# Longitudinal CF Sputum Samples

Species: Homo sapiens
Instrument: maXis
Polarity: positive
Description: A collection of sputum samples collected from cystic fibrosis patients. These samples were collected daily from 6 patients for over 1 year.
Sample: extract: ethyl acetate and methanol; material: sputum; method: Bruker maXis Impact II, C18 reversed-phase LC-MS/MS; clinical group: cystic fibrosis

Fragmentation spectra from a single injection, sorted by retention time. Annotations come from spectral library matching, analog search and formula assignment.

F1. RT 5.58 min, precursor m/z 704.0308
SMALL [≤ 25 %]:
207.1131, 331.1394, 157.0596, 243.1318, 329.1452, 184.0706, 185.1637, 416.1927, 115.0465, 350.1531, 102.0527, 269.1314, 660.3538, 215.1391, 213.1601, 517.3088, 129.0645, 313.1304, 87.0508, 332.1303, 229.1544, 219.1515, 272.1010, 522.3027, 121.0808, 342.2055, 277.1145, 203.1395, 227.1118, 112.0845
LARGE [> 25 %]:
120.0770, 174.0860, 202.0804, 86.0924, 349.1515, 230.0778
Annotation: Unknown.

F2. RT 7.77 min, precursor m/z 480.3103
SMALL [≤ 25 %]:
83.0828, 121.0973, 95.0810, 308.2971, 135.1143, 265.2484, 177.0869, 97.0987, 109.0979, 179.1074 [C11H15O2+], 341.2996, 107.0818, 123.0396
LARGE [> 25 %]:
339.2907 [C21H39O3+], 340.2932
Annotation: Level 3: LPE 18:1 | C23H46NO7P | [M+H]+.

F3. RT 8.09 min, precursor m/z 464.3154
SMALL [≤ 25 %]:
155.0079, 464.3115 [C23H47NO6P+ precursor], 98.9806, 390.2776 [C20H41NO4P+ (loss of C3H6O2)], 84.0779, 109.0981, 95.0815, 446.3119, 311.3137, 173.0131, 123.0399, 153.0470, 165.0494
LARGE [> 25 %]:
292.3002 [C20H38N+], 293.3085, 310.3103 [C20H40NO+]
Annotation: C23H47NO6P+; most likely C23H46NO6P as [M+H]+. No structure assigned. Estimated probability 0.97.
Ranked candidates for C23H46NO6P [M+H]+: CCCCCC=CCC=CCCCCCCCCNCCOP(=O)(O)OCC(O)CO (in silico) (0.14) | none of these (0.86)

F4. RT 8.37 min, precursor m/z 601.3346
SMALL [≤ 25 %]:
342.3102, 155.0085, 98.9809, 343.3120, 267.2683 [C18H35O+], 335.0778
LARGE [> 25 %]:
341.3052 [C21H41O3+]
Annotation: [M+H]+ of LPI 18:0, C27H53O12P. Estimated probability 0.98.

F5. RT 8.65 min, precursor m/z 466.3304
SMALL [≤ 25 %]:
312.3253 [C20H42NO+], 98.9796, 466.3280 [C23H49NO6P+ precursor], 392.2929 [C20H43NO4P+ (loss of C3H6O2)], 313.3318, 448.3183 [C23H47NO5P+ (loss of H2O)], 155.0087
LARGE [> 25 %]:
294.3159 [C20H40N+], 295.3202
Annotation: C23H49NO6P+; most likely C23H48NO6P as [M+H]+. No structure assigned. Estimated probability 0.98.
Ranked candidates for C23H48NO6P [M+H]+: CCCCCCCCC=CCCCCCCCCNCCOP(=O)(O)OCC(O)CO (in silico) (0.09) | none of these (0.91)

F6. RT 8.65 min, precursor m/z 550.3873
SMALL [≤ 25 %]:
550.3813 [C28H57NO7P+ precursor], 124.9957, 86.0908, 185.0754, 532.3765 [C28H55NO6P+ (loss of H2O)], 367.3212 [C23H43O3+]
LARGE [> 25 %]:
184.0728 [C5H15NO4P+], 104.1026
Annotation: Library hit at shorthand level: LPC 20:1 | C28H56NO7P | [M+H]+. Double-bond position and branching are not determined.

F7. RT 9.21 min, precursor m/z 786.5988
SMALL [≤ 25 %]:
606.5592, 185.0753, 352.2881
LARGE [> 25 %]:
184.0721 [C5H15NO4P+], 605.5522
Annotation: The ion is C44H85NO8P+. Class: Glycerophospholipids. Estimated probability 0.98.

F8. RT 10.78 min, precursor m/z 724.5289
SMALL [≤ 25 %]:
185.0760, 266.2857, 362.2808 [C19H41NO3P+], 337.2758, 124.9965, 364.2585 [C18H39NO4P+], 195.0989, 209.0786, 123.0385, 133.0951, 293.1379
LARGE [> 25 %]:
184.0721 [C5H15NO4P+], 361.2733 [C23H37O3+]
Annotation: C41H75NO7P+; most likely C41H74NO7P as [M+H]+. No structure assigned. Class: Glycerophospholipids. Estimated probability 0.94.

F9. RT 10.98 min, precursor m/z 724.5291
SMALL [≤ 25 %]:
279.2686 [C19H35O+], 364.2607, 266.2860, 203.1794 [C15H23+], 107.0819, 97.0608, 95.0813, 93.0651, 121.0974, 269.2276, 185.0752, 330.2855, 81.0653, 109.0967, 135.1130, 91.0496, 129.0519, 131.0825, 119.0841, 147.1132, 171.1146, 105.0671, 97.0978, 583.5046 [C39H67O3+], 255.1180, 438.2962 [C21H45NO6P+], 83.0797, 124.9967, 86.0948, 123.0388, 133.0983, 146.9796, 337.2816
LARGE [> 25 %]:
184.0727 [C5H15NO4P+], 361.2743 [C23H37O3+], 362.2788
Annotation: The ion is C41H75NO7P+. Estimated probability 0.99.

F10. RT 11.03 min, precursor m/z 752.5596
SMALL [≤ 25 %]:
307.3005 [C21H39O+], 119.0814, 105.0659, 95.0813, 294.3146 [C20H40N+], 203.1795 [C15H23+], 107.0814, 269.2265 [C20H29+], 146.9793, 392.2962 [C27H38NO+], 109.0969, 131.0823, 387.2893 [C25H39O3+], 79.0487, 93.0655, 185.0748, 123.0390, 81.0655, 121.0981, 135.1138, 133.1008 [C10H13+], 91.0487, 364.2617, 330.2796 [C22H36NO+], 86.0929, 145.0992, 549.4896, 611.5474, 124.9975, 571.4730 [C37H63O4+], 363.2912, 149.0939, 97.0608
LARGE [> 25 %]:
184.0722 [C5H15NO4P+], 361.2736 [C23H37O3+], 362.2790
Annotation: The ion is C43H79NO7P+. Estimated probability 0.99.

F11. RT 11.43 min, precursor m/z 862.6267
SMALL [≤ 25 %]:
265.2724, 520.5089 [C34H66NO2+], 282.2803 [C18H36NO+], 252.2685 [C17H34N+], 521.5131, 184.0724, 502.5008
LARGE [> 25 %]:
264.2693 [C18H34N+]
Annotation: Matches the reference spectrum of Hex2Cer 18:1;O2/16:0: C46H87NO13, ion [M+H]+. Double-bond positions are not determined.

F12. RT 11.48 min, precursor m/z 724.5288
SMALL [≤ 25 %]:
362.2780, 185.0750, 123.0385, 339.2887 [C21H39O3+], 279.2711, 107.0801, 109.0974, 266.2868, 181.0811, 105.0673, 164.0083, 255.1227, 120.9617, 97.0584, 93.0641, 364.2652, 86.0913, 137.0525, 585.5227 [C39H69O3+], 91.0493, 135.1115, 203.1813, 337.2804, 195.0939, 267.2889, 97.0986, 583.5065 [C39H67O3+], 253.1071, 295.1513, 117.0672, 183.0532, 341.1591, 365.1924, 124.9976
LARGE [> 25 %]:
184.0718 [C9H12O4+•], 361.2740 [C23H37O3+]
Annotation: The ion is C41H75NO7P+. Class: Glycerophospholipids. Estimated probability 0.99.

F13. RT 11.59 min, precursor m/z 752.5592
SMALL [≤ 25 %]:
362.2794, 119.0812, 81.0657, 133.0981, 387.2877 [C25H39O3+], 203.1783 [C15H23+], 185.0759, 294.3188, 123.0375, 307.3007 [C21H39O+], 91.0499, 109.0969, 390.2801 [C27H36NO+], 93.0665, 121.0991, 95.0827, 392.2917 [C20H43NO4P+], 107.0818, 363.2885 [C23H39O3+], 330.2821, 611.5400 [C41H71O3+], 97.0608, 131.0826, 292.2977 [C20H38N+], 79.0502, 135.1149, 137.0532, 147.1148, 129.0517
LARGE [> 25 %]:
184.0724 [C5H15NO4P+], 361.2746 [C23H37O3+]
Annotation: The ion is C43H79NO7P+. Estimated probability 0.99.

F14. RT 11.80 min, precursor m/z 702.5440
SMALL [≤ 25 %]:
338.2801 [C17H41NO3P+], 340.2918, 266.2836 [C18H36N+], 279.2692 [C19H35O+], 95.0821, 123.0394, 81.0647, 280.2747, 109.0978, 255.1212, 135.1135, 699.5624, 195.0979, 123.1129, 97.0975, 111.1130, 83.0824, 149.1298, 385.1832, 107.0807, 265.2564, 313.2773, 179.0677, 561.5242 [C37H69O3+], 183.0598, 559.5074 [C37H67O3+], 209.0791, 93.0693 [C7H9+], 438.2890, 383.2045
LARGE [> 25 %]:
339.2902 [C21H39O3+], 337.2735 [C21H37O3+], 184.0713, 364.2610
Annotation: The ion is C39H77NO7P+. Estimated probability 1.00.

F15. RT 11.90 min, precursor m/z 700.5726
SMALL [≤ 25 %]:
265.2722, 282.2796 [C18H36NO+], 252.2693 [C17H34N+], 339.2908, 337.2737 [C21H37O3+], 266.2805, 520.5096 [C34H66NO2+], 184.0727
LARGE [> 25 %]:
264.2686 [C18H34N+]
Annotation: [M+H]+ of HexCer 18:1;O2/16:0, C40H77NO8 (rule-based lipid annotation).

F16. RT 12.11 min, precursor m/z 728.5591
SMALL [≤ 25 %]:
338.2780, 585.5244 [C39H69O3+], 340.2898, 95.0811, 195.0978, 181.0838, 385.1830, 306.2834, 121.0592, 193.0808, 390.2789 [C27H36NO+], 255.1177 [C20H15+], 363.2837, 313.1625, 292.2976 [C20H38N+], 267.1210, 263.2391, 81.0660, 369.1890, 149.1298, 724.5771, 392.2919, 237.1054, 97.0587, 197.0818, 97.0971, 235.1246, 329.1571, 364.2936, 294.3156 [C20H40N+], 137.0573, 586.5308
LARGE [> 25 %]:
337.2751, 339.2890 [C21H39O3+], 184.0723 [C5H15NO4P+], 123.0389
Annotation: The ion is C41H79NO7P+. Estimated probability 0.96.

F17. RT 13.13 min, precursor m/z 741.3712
SMALL [≤ 25 %]:
181.0811 [C6H14FN2OS+], 255.1237, 381.1928, 223.0927, 209.0791, 369.1896, 179.0669 [C6H7N6O+], 221.1163, 137.0560, 237.1097, 739.6118, 183.0641, 253.1072, 177.0842, 251.1269, 293.1375, 605.5521, 211.0957, 235.1317, 341.1637, 397.1816, 163.0681, 295.1488, 153.0496 [C4H10FN2OS+], 251.0896, 365.1924, 195.1039, 193.0839, 351.1757, 379.2264, 385.1884, 391.2466, 225.0767, 197.0759
LARGE [> 25 %]:
184.0714 [C7H10N3O3+], 123.0388 [C3H8FN2S+]
Annotation: Formula C40H49FN8O3S ([M+H]+), rings plus double bonds: 20. No structure assigned.
